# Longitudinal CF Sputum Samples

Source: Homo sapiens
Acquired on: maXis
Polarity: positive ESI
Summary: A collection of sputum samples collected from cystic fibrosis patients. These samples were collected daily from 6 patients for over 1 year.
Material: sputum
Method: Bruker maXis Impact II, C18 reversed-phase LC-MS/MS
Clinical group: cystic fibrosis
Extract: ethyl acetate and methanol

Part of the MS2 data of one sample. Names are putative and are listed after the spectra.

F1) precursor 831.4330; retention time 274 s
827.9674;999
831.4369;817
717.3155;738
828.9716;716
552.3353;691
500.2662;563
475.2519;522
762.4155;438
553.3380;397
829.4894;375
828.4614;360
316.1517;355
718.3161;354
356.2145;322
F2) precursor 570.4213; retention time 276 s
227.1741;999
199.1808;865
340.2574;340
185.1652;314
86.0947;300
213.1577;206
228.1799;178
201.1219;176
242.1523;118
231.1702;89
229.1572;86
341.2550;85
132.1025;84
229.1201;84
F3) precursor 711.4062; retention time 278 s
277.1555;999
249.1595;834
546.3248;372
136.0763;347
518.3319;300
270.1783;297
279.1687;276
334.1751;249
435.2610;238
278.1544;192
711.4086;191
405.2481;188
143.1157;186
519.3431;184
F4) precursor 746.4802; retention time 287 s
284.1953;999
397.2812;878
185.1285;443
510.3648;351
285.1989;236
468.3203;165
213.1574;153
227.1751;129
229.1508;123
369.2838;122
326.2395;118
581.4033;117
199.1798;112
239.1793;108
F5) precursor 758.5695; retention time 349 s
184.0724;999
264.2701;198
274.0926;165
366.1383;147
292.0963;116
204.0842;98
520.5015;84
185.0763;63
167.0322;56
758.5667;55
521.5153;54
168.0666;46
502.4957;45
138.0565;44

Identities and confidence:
F1 (831.4330): Unknown.
F2 (570.4213): Ion C29H56N5O6+, likely [M+H]+ of C29H55N5O6; structure open.
Peaks: 340.2574 C18H34N3O3+; 231.1702 C11H23N2O3+; 229.1572 C16H21O+; 227.1741 C12H23N2O2+; 199.1808 C11H23N2O+; 185.1652 C10H21N2O+; 132.1025 C6H14NO2+
F3 (711.4062): Ion C37H55N6O8+, likely [M+H]+ of C37H54N6O8; structure open. Likely class: Carboxylic acids and derivatives. (p = 0.95).
Peaks: 711.4086 C37H55N6O8+ precursor; 518.3319 C27H44N5O5+ (C10H11NO3 lost); 334.1751 C17H24N3O4+; 279.1687 C15H23N2O3+; 277.1555 C18H19N3+•; 270.1783 C11H22N6O2+•; 249.1595 C14H21N2O2+
F4 (746.4802): Ion C38H64N7O8+, likely [M+H]+ of C38H63N7O8; structure open. Likely class: Polypeptides. (p = 0.96).
Peaks: 468.3203 C28H42N3O3+; 326.2395 C12H32N5O5+; 284.1953 C14H26N3O3+; 239.1793 C18H23+; 227.1751 C12H23N2O2+; 199.1798 C11H23N2O+; 185.1285 C9H17N2O2+
F5 (758.5695): [M+H]+ of PC 34:2, C42H80NO8P (rule-based lipid annotation).
Peaks: 758.5667 C42H81NO8P+ precursor; 502.4957 C34H64NO+
